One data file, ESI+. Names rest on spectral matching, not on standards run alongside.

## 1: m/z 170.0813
+++ >30% at m/z 84.045 [C4H6NO+ (loss of C4H6O2)] 152.071 [C8H10NO2+ (loss of H2O)] 170.081 [C8H12NO3+ precursor].
++ 10-30% at m/z 96.081 [C6H10N+ (loss of C2H2O3)] 110.060 [C6H8NO+ (loss of C2H4O2)] 124.076 [C7H10NO+ (loss of CH2O2)] 126.055 [C6H8NO2+ (loss of C2H4O)].
+ <10% at m/z 56.050 [C3H6N+] 70.066 [C4H8N+] 83.049 [C5H7O+ (loss of C3H5NO2)] 84.081 [C5H10N+ (loss of C3H2O3)] 95.060 98.060 [C5H8NO+ (loss of C3H4O2)] 100.076 [C5H10NO+ (loss of C3H2O2)] 111.044 [C6H7O2+ (loss of C2H5NO)] 128.071 [C6H10NO2+ (loss of C2H2O)] 134.060 [C8H8NO+ (loss of 2 H2O)] 142.087 [C7H12NO2+ (loss of CO)].
Interpretation: The ion is C8H12NO3+. Confidence 0.99. RT = 25 s

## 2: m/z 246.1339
+++ >30% at m/z 200.128 [C10H18NO3+ (loss of CH2O2)] 228.121 246.135 [C11H20NO5+ precursor].
++ 10-30% at m/z 70.066 [C4H8N+] 72.081 [C4H10N+] 84.081 [C5H10N+] 86.096 [C5H12N+] 131.058 132.077 182.117 [C10H16NO2+ (loss of CH2O2 + H2O)] 186.088.
+ <10% at m/z 87.032 100.076 [C5H10NO+] 112.112 [C7H14N+] 130.086 [C6H12NO2+] 154.050 200.092 [C9H14NO4+ (loss of C2H6O)] 229.154.
Interpretation: The ion is C11H20NO5+. Class: Carboxylic acids and derivatives. Confidence 1.00. RT = 25 s

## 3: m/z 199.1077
+++ >30% at m/z 72.081 [C4H10N+] 74.097 [C4H12N+] 163.087 [C9H11N2O+ (loss of 2 H2O)] 181.097 [C9H13N2O2+ (loss of H2O)] 199.108 [C9H15N2O3+ precursor].
++ 10-30% at m/z 70.066 [C4H8N+] 84.081 [C5H10N+] 87.044 [C4H7O2+] 100.076 [C5H10NO+ (loss of C4H5NO2)] 152.082 171.150.
+ <10% at m/z 51.072 82.066 [C5H8N+] 84.960 136.076 [C8H10NO+ (loss of CH5NO2)] 139.087 [C7H11N2O+ (loss of C2H4O2)] 154.086 [C8H12NO2+ (loss of CH3NO)] 182.080.
Interpretation: The ion is C9H15N2O3+. Confidence 0.99. RT = 27 s

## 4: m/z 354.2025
+++ >30% at m/z 291.170 [C16H23N2O3+ (loss of CH5NO2)] 354.203 [C17H28N3O5+ precursor].
++ 10-30% at m/z 309.180 [C16H25N2O4+ (loss of CH3NO)].
+ <10% at m/z 55.055 84.081 [C5H10N+] 101.060 101.100 116.071 125.071 130.087 191.118 [C11H15N2O+] 291.138 291.201 292.174 310.214 324.227 337.137 337.176 [C17H25N2O5+ (loss of NH3)].
Interpretation: Tentative composition C17H28N3O5+. Confidence 0.64. RT = 30 s

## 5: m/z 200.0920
+++ >30% at m/z 122.060 [C7H8NO+ (loss of C2H6O3)] 136.076 [C8H10NO+ (loss of CH2O2 + H2O)] 140.071 [C7H10NO2+ (loss of C2H4O2)] 154.086 [C8H12NO2+ (loss of CH2O2)] 182.081 [C9H12NO3+ (loss of H2O)] 200.091 [C9H14NO4+ precursor].
++ 10-30% at m/z 72.081 [C4H10N+] 74.097 164.071 [C9H10NO2+ (loss of 2 H2O)].
+ <10% at m/z 69.070 [C5H9+] 70.066 [C4H8N+] 84.081 [C5H10N+] 86.097 [C5H12N+] 94.066 [C6H8N+] 98.060 [C5H8NO+] 110.060 [C6H8NO+ (loss of C3H6O3)] 112.076 [C6H10NO+ (loss of C3H4O3)] 126.091 [C7H12NO+ (loss of C2H2O3)].
Interpretation: The ion is C9H14NO4+. Confidence 1.00. RT = 30 s

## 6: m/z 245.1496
+++ >30% at m/z 100.076 [C5H10NO+] 245.150 [C11H21N2O4+ precursor].
++ 10-30% at m/z 70.066 [C4H8N+] 84.081 [C5H10N+] 101.060 [C5H9O2+] 118.086 [C5H12NO2+] 164.131 [C10H16N2+•] 200.128 [C10H18NO3+ (loss of CH3NO)].
+ <10% at m/z 53.038 [C4H5+] 55.055 [C4H7+] 57.045 [C2H5N2+] 86.097 [C5H12N+] 134.169 142.122 [C8H16NO+] 151.098 199.102 228.123 [C11H18NO4+ (loss of NH3)].
Interpretation: The ion is C11H21N2O4+. Class: Carboxylic acids and derivatives. Confidence 1.00. RT = 31 s

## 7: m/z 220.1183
+++ >30% at m/z 90.055 [C3H8NO2+].
++ 10-30% at m/z 116.034 [C4H6NO3+ (piece *C(=O)NCCC(=O)O)] 124.076 [C7H10NO+ (loss of C2H8O4)] 184.097 [C9H14NO3+ (loss of 2 H2O)] 202.107 [C9H16NO4+ (loss of H2O)] 220.118 [C9H18NO5+ precursor].
+ <10% at m/z 57.070 [C4H9+] 69.070 [C5H9+] 72.045 [C3H6NO+] 85.065 [C5H9O+] 86.097 [C5H12N+] 95.049 [C6H7O+] 98.024 [C4H4NO2+] 103.076 [C5H11O2+ (piece *C(O)C(C)(C)CO)] 142.086 [C7H12NO2+ (loss of C2H6O3)] 160.097 [C7H14NO3+ (piece *CNC(=O)C(O)C(C)(C)CO)] 166.086 [C9H12NO2+ (loss of 3 H2O)] 174.113 [C8H16NO3+ (loss of CH2O2)].
Interpretation: Level 2: pantothenic acid | C9H17NO5 | [M+H]+ | O=C(O)CCNC(=O)C(O)C(C)(C)CO. Class: Organic oxygen compounds / Organooxygen compounds. RT = 32 s

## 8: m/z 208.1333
+++ >30% at m/z 108.081 [C7H10N+] 208.133 [C12H18NO2+ precursor].
++ 10-30% at m/z 101.060 [C5H9O2+] 149.060 [C9H9O2+ (loss of C3H9N)] 180.065.
+ <10% at m/z 55.055 [C4H7+] 65.977 82.066 [C5H8N+] 83.050 [C5H7O+] 84.081 [C5H10N+] 125.978 162.055 162.092 [C10H12NO+ (loss of C2H6O)].
Interpretation: The ion is C12H18NO2+. Confidence 1.00. RT = 33 s

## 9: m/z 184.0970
+++ >30% at m/z 124.076 [C7H10NO+ (loss of C2H4O2)] 184.096 [C9H14NO3+ precursor].
++ 10-30% at m/z 86.096 [C5H12N+ (loss of C4H2O3)] 95.049 [C6H7O+ (loss of C3H7NO2)] 142.087 [C7H12NO2+ (loss of C2H2O)] 166.050 166.087 [C9H12NO2+ (loss of H2O)].
+ <10% at m/z 57.070 67.055 [C5H7+] 69.070 70.066 [C4H8N+] 96.081 113.060 [C6H9O2+ (loss of C3H5NO)] 131.070 138.056 [C7H8NO2+ (loss of C2H6O)] 138.066 138.092 [C8H12NO+ (loss of CH2O2)] 166.099.
Interpretation: The ion is C9H14NO3+. Confidence 1.00. RT = 33 s

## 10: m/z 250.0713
+++ >30% at m/z 208.061 [C10H10NO4+ (loss of C2H2O)] 250.071 [C12H12NO5+ precursor].
++ 10-30% at m/z 180.066 [C9H10NO3+ (loss of C3H2O2)] 232.060 [C12H10NO4+ (loss of H2O)].
+ <10% at m/z 84.081 172.971 204.067 225.092.
Interpretation: Ion C12H12NO5+, likely [M+H]+ of C12H11NO5; structure open. Confidence 0.84. RT = 34 s

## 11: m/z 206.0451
+++ >30% at m/z 107.049 [C7H7O+ (loss of C3HNO3)] 108.045 [C6H6NO+ (loss of C4H2O3)] 178.050 [C9H8NO3+ (loss of CO)].
++ 10-30% at m/z 76.076 80.050 149.060 160.039 [C9H6NO2+ (loss of CH2O2)] 206.046 [C10H8NO4+ precursor].
+ <10% at m/z 195.054.
Interpretation: Tentative composition C10H8NO4+. Confidence 0.88. RT = 35 s.
Ranked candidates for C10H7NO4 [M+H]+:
  xanthurenic acid, O=C(O)c1cc(O)c2cccc(O)c2n1: 0.43
  none of these: 0.57

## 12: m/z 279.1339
+++ >30% at m/z 116.071 [C5H10NO2+ (piece *N1CCCC1C(=O)O)] 136.076 [C8H10NO+ tyrosine immonium] 279.133 [C14H19N2O4+ precursor].
++ 10-30% at m/z 70.066 [C4H8N+ pyrrolinium (proline/pyrrolidine immonium)] 84.081.
+ <10% at m/z 62.086 84.989 91.054 [C7H7+ benzyl/tropylium] 119.050 [C8H7O+] 123.079 132.125.
Interpretation: [M+H]+ of tyrosyl-proline (C14H18N2O4); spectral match. NC(Cc1ccc(O)cc1)C(=O)N1CCCC1C(=O)O. RT = 36 s

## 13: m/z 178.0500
+++ >30% at m/z 132.045 [C8H6NO+ (loss of CH2O2)] 160.039 [C9H6NO2+ (loss of H2O)] 178.050 [C9H8NO3+ precursor].
++ 10-30% at m/z 108.044 [C6H6NO+ (loss of C3H2O2)].
+ <10% at m/z 56.965 72.030 80.050 [C5H6N+ (loss of C4H2O3)] 105.070 106.065 [C7H8N+ (loss of C2O3)] 119.049 [C8H7O+ (loss of CHNO2)] 132.081 134.060 [C8H8NO+ (loss of CO2)] 136.039 [C7H6NO2+ (loss of C2H2O)] 150.055 [C8H8NO2+ (loss of CO)] 160.077 163.905 165.102 172.953.
Interpretation: The ion is C9H8NO3+. Confidence 1.00. RT = 37 s

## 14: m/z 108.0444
+++ >30% at m/z 80.050 [C5H6N+ (loss of CO)] 108.045 [C6H6NO+ precursor].
++ 10-30% at m/z 53.039 [C4H5+ (loss of C2HNO)] 72.937 79.055.
+ <10% at m/z 61.911 71.930 81.070 89.940 90.948 91.054 97.008.
Interpretation: The ion is C6H6NO+. Confidence 1.00. RT = 38 s

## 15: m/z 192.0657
+++ >30% at m/z 192.066 [C10H10NO3+ precursor].
++ 10-30% at m/z 146.060 [C9H8NO+ (loss of CH2O2)] 147.068 [C9H9NO+•] 148.076 [C9H10NO+ (loss of CO2)].
+ <10% at m/z 118.066 [C8H8N+ (loss of C2H2O3)] 133.053.
Interpretation: Ion C10H10NO3+, likely [M+H]+ of C10H9NO3; structure open. Confidence 0.96. RT = 49 s

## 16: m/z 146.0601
+++ >30% at m/z 118.065 [C8H8N+ (loss of CO)] 146.060 [C9H8NO+ precursor].
++ 10-30% at m/z 100.112 128.951.
+ <10% at m/z 88.969 91.054 [C7H7+ (loss of C2HNO)] 117.058 122.019.
Interpretation: The ion is C9H8NO+. Confidence 0.98. RT = 53 s

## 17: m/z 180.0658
+++ >30% at m/z 108.044 [C6H6NO+ (loss of C3H4O2)] 134.060 [C8H8NO+ (loss of CH2O2)] 152.071 [C8H10NO2+ (loss of CO)].
++ 10-30% at m/z 106.065 [C7H8N+ (loss of C2H2O3)].
+ <10% at m/z 64.938.
Interpretation: The ion is C9H10NO3+. Confidence 1.00. RT = 76 s.
Ranked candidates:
  2-[2-formyl-5-(hydroxymethyl)pyrrol-1-yl]propanoic acid, CC(C(=O)O)n1c(C=O)ccc1CO as [M+H-H2O]+ (in silico): 0.17
  CC1C(=O)OCc2ccc(C=O)n21 as [M+H]+: 0.04
  none of these: 0.79

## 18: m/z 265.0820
+++ >30% at m/z 72.081 177.066 [C9H9N2O2+ (loss of C3H4O3)] 221.056 [C10H9N2O4+ (loss of C2H4O)] 247.071 [C12H11N2O4+ (loss of H2O)] 265.082 [C12H13N2O5+ precursor].
+ <10% at m/z 55.054 [C4H7+] 72.018 74.885 104.964 120.081 [C8H10N+] 166.086 [C9H12NO2+ (loss of C3HNO3)] 186.136 219.078 261.315.
Interpretation: Tentative composition C12H13N2O5+. Confidence 0.64. RT = 118 s

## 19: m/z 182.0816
+++ >30% at m/z 136.076 [C8H10NO+ (loss of CH2O2)] 182.082 [C9H12NO3+ precursor].
++ 10-30% at m/z 122.060 [C7H8NO+ (loss of C2H4O2)] 123.045 [C7H7O2+ (loss of C2H5NO)] 164.071 [C9H10NO2+ (loss of H2O)].
+ <10% at m/z 51.934 91.054 [C7H7+ (loss of C2H5NO3)] 108.081 [C7H10N+ (loss of C2H2O3)] 119.050 [C8H7O+ (loss of CH5NO2)] 123.067 [C7H9NO+•] 140.071 [C7H10NO2+ (loss of C2H2O)] 158.913 165.054.
Interpretation: Ion C9H12NO3+, likely [M+H]+ of C9H11NO3; structure open. Confidence 0.92. RT = 134 s

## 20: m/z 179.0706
+++ >30% at m/z 123.044 [C7H7O2+ (loss of C3H4O)] 179.071 [C10H11O3+ precursor].
++ 10-30% at m/z 161.060 [C10H9O2+ (loss of H2O)].
+ <10% at m/z 58.066 91.054 [C7H7+ (loss of C3H4O3)] 105.071 [C8H9+ (loss of C2H2O3)] 113.872 133.065 [C9H9O+ (loss of CH2O2)] 144.973 151.075 [C9H11O2+ (loss of CO)] 168.981 173.118 177.115.
Interpretation: Ion C10H11O3+, likely [M+H]+ of C10H10O3; structure open. Confidence 0.91. RT = 135 s.
Ranked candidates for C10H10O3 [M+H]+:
  5,6-dihydroxy-2-methyl-2,3-dihydroinden-1-one, CC1Cc2cc(O)c(O)cc2C1=O: 0.17
  3-(3,4-dihydroxyphenyl)-2-methylprop-2-enal, CC(C=O)=Cc1ccc(O)c(O)c1: 0.04
  6,7-dihydroxy-3,4-dihydro-2H-naphthalen-1-one, O=C1CCCc2cc(O)c(O)cc21: 0.03
  none of these: 0.76

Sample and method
Species: Mus musculus
Acquired on: Q Exactive
Sample: method: C18 reverse phase, positive mode, Q Exactive; setting: normal light:dark cycle; latitude and longitude as deposited: 40.10 N, 107.25 W; material: feces; strain: C57BL/6N; time: day 62; treatment: heat-killed Mycobacterium vaccae immunization (vs vehicle); social defeat: SHC
Data set: ONR Primary - Stool
Repository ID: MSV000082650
